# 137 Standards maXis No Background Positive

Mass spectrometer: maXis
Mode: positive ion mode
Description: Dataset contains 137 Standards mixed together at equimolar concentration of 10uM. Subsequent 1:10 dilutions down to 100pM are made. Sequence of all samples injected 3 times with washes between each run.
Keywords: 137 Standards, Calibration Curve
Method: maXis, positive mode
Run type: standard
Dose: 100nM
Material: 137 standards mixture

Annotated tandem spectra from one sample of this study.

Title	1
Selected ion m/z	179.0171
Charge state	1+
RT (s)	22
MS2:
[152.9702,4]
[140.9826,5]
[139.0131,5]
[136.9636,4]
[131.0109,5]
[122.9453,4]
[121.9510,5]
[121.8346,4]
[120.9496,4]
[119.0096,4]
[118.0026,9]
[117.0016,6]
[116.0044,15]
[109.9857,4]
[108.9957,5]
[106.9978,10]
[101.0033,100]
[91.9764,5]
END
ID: Composition C4H12NaO2S2+; not identified further. This ion alone may not settle the call.
Peak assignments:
- 101.0033 = C2H6NaOS+ (loss of C2H6OS)
- 106.9978 = C3H7S2+ (loss of CH5NaO2)

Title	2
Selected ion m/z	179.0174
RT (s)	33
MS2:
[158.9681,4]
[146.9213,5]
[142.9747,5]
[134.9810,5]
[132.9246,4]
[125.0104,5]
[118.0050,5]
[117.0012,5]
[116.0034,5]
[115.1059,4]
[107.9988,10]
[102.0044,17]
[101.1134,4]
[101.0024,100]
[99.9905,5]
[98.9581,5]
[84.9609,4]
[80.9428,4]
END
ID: Not annotated.

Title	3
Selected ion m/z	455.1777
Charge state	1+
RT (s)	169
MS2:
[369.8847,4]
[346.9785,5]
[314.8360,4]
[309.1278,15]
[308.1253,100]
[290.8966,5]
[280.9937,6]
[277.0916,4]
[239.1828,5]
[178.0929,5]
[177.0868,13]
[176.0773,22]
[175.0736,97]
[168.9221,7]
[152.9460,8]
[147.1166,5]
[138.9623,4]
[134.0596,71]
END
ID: Formula C20H22N8O5, ion [M+H]+. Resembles Methotrexate (CN(Cc1cnc2nc(N)nc(N)c2n1)c1ccc(C(=O)NC(CCC(=O)O)C(=O)O)cc1) but not peak for peak; possibly an isomer.
Peak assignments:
- 134.0596 = C8H8NO+
- 175.0736 = C9H9N3O+•
- 177.0868 = C6H13N2O4+

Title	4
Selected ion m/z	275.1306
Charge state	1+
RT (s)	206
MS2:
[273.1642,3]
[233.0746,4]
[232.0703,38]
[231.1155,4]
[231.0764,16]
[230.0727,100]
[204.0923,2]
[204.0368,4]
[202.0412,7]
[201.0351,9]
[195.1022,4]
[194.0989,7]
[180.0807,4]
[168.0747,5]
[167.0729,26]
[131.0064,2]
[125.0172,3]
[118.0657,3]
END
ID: [M+H]+ of C16H19ClN2: chlorpheniramine, CN(C)CCC(c1ccc(Cl)cc1)c1ccccn1. Likely class: Pyridines and derivatives.
Peak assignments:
- 167.0729 = C12H9N+•
- 202.0412 = C12H9ClN+ (loss of C4H11N)
- 230.0727 = C14H13ClN+ (loss of C2H7N)
Possible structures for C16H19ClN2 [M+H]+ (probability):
- chlorpheniramine, CN(C)CCC(c1ccc(Cl)cc1)c1ccccn1 0.98
- none of these 0.02

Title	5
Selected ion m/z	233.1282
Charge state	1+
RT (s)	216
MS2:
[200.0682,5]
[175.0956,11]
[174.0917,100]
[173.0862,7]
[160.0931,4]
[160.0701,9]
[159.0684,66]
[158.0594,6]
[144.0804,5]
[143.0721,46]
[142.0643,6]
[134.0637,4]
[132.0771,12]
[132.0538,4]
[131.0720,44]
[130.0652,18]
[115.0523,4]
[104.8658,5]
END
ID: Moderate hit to Melatonin, COc1ccc2[nH]cc(CCNC(C)=O)c2c1; C13H16N2O2 as [M+H]+. The formula is firmer than the structure. Could also be Aminoglutethimide (CCC1(c2ccc(N)cc2)CCC(=O)NC1=O).
Peak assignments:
- 130.0652 = C9H8N+
- 131.0720 = C9H9N+•
- 142.0643 = C10H8N+ (loss of C3H9NO2)
- 143.0721 = C10H9N+•
- 144.0804 = C10H10N+ (loss of C3H7NO2)
- 158.0594 = C10H8NO+ (loss of C3H9NO)
- 159.0684 = C10H9NO+•
- 174.0917 = C11H12NO+ (loss of C2H5NO)

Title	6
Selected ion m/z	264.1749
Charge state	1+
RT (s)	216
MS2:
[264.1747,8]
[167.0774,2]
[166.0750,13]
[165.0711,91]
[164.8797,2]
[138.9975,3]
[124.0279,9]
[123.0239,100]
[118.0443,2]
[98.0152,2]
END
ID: Composition C16H23FNO+; not identified further.
Peak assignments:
- 123.0239 = C7H4FO+
- 165.0711 = C10H10FO+ (loss of C6H13N)
- 264.1747 = C16H23FNO+ precursor

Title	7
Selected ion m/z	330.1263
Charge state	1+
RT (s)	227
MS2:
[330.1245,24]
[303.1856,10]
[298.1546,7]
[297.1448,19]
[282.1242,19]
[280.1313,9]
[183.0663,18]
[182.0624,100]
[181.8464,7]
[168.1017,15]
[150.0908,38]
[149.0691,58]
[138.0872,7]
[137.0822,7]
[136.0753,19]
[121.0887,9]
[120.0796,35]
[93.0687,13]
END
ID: [M+H]+ of C17H19N3O2S: Ufiprazole, COc1ccc2nc(SCc3ncc(C)c(OC)c3C)[nH]c2c1.
Peak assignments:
- 93.0687 = C7H9+
- 120.0796 = C8H10N+
- 136.0753 = C8H10NO+
- 150.0908 = C9H12NO+
- 168.1017 = C9H14NO2+
- 182.0624 = C9H12NOS+
- 282.1242 = C16H16N3O2+ (loss of CH4S)
- 297.1448 = C17H19N3O2+•
- 298.1546 = C17H20N3O2+ (loss of S)
- 330.1245 = C17H20N3O2S+ precursor
Possible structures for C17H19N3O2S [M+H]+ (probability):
- Ufiprazole, COc1ccc2nc(SCc3ncc(C)c(OC)c3C)[nH]c2c1 0.94
- none of these 0.06

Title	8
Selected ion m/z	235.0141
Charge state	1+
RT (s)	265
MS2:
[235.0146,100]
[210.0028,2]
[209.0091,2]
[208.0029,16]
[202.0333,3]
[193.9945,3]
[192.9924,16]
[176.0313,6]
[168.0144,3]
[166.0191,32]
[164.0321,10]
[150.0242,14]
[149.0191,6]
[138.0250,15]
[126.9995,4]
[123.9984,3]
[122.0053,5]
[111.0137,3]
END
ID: Level 2: Riluzole | C8H5F3N2OS | [M+H]+ | Nc1nc2ccc(OC(F)(F)F)cc2s1.
Peak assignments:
- 122.0053 = C6H4NS+
- 138.0250 = C6H6N2S+•
- 150.0242 = C7H6N2S+•
- 164.0321 = C6H5F3NO+ (loss of C2HNS)
- 166.0191 = C7H6N2OS+•
- 168.0144 = C7H5FN2S+•
- 176.0313 = C7H5F3NO+ (loss of CHNS)
- 192.9924 = C7H4F3OS+ (loss of CH2N2)
- 208.0029 = C7H5F3NOS+ (loss of HCN)
- 235.0146 = C8H6F3N2OS+ precursor

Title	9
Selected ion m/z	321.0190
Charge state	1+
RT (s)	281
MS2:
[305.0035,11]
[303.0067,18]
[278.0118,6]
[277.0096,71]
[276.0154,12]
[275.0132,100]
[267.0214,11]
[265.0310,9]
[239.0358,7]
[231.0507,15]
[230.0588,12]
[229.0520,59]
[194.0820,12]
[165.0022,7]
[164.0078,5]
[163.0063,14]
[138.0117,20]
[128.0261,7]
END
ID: [M+H]+ of lorazepam (C15H10Cl2N2O2); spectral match. O=C1Nc2ccc(Cl)cc2C(c2ccccc2Cl)=NC1O The isomer O=C1N=C(c2ccccc2Cl)c2cc(Cl)ccc2NC1O fits about as well.
Peak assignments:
- 128.0261 = C6H7ClN+
- 229.0520 = C13H10ClN2+ (loss of C2HClO2)
- 230.0588 = C13H11ClN2+•
- 239.0358 = C14H8ClN2+ (loss of CH3ClO2)
- 275.0132 = C14H9Cl2N2+ (loss of CH2O2)
- 303.0067 = C15H9Cl2N2O+ (loss of H2O)

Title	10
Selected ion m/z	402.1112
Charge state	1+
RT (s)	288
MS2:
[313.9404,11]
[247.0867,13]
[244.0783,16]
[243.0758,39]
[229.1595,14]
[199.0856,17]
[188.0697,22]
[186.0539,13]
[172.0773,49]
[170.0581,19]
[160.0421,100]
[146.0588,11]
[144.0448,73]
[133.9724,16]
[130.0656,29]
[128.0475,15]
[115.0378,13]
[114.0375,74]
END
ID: C19H19N3O5S, [M+H]+: oxacillin or an isomer (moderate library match). Cc1onc(-c2ccccc2)c1C(=O)NC1C(=O)N2C1SC(C)(C)C2C(=O)O.
Peak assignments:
- 114.0375 = C5H8NS+
- 130.0656 = C9H8N+
- 144.0448 = C9H6NO+
- 160.0421 = C6H10NO2S+
- 170.0581 = C3H12N3O3S+
- 188.0697 = C11H10NO2+
- 199.0856 = C12H11N2O+
- 243.0758 = C13H11N2O3+

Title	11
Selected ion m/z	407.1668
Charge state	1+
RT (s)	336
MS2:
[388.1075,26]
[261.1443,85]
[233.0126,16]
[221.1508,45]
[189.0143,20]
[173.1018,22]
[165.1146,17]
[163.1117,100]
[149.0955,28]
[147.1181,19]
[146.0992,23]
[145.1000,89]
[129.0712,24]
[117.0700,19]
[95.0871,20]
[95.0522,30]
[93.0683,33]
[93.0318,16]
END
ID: Artesunate, CC1CCC2C(C)C(OC(=O)CCC(=O)O)OC3OC4(C)CCC1C32OO4 or a close isomer (C19H28O8, [M+Na]+).
Peak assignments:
- 93.0318 = C4H6NaO+
- 117.0700 = C9H9+
- 145.1000 = C11H13+
- 149.0955 = C10H13O+
- 163.1117 = C11H15O+
- 189.0143 = C8H6NaO4+
- 221.1508 = C12H22NaO2+
- 261.1443 = C14H22NaO3+
Possible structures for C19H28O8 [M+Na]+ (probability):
- Artesunate, CC1CCC2C(C)C(OC(=O)CCC(=O)O)OC3OC4(C)CCC1C32OO4 0.48
- CC1C(OC(=O)CCC(=O)O)OC2OC3(C)CCC4(OO3)C(C)CCC1C24 0.11
- CC1C(OC(=O)CCC(=O)O)OC2(C)OC3(C)CCC4CCCC1C42OO3 0.10
- CC1CCC2C(C)C(OC(=O)CCC(=O)O)OC3OC4(C)OC32C1CC4O 0.10
- CC1CCC2C(C)C(C(=O)OCCC(=O)O)OC3OC4(C)CCC1C32OO4 0.08
- none of these 0.13

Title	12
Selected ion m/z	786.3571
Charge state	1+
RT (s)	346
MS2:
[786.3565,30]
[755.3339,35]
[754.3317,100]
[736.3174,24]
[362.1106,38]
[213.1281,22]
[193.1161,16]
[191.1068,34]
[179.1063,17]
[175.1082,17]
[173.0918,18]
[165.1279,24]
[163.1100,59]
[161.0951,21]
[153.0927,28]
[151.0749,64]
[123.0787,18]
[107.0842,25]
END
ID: Formula C43H51N3O11, ion [M+H]+. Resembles Rifaximin (COC1C=COC2(C)Oc3c(C)c(O)c4c(O)c(c5c(nc6cc(C)ccn65)c4c3C2=O)NC(=O)C(C)=CC=CC(C)C(O)C(C)C(O)C(C)C(OC(C)=O)C1C) but not peak for peak; possibly an isomer.
Peak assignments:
- 123.0787 = C6H9N3+•
- 151.0749 = C9H11O2+
- 161.0951 = C11H13O+
- 163.1100 = C9H13N3+•
- 173.0918 = C7H13N2O3+
- 175.1082 = C7H15N2O3+
- 179.1063 = C11H15O2+
- 191.1068 = C12H15O2+
- 754.3317 = C42H48N3O10+ (loss of CH4O)
- 786.3565 = C43H52N3O11+ precursor
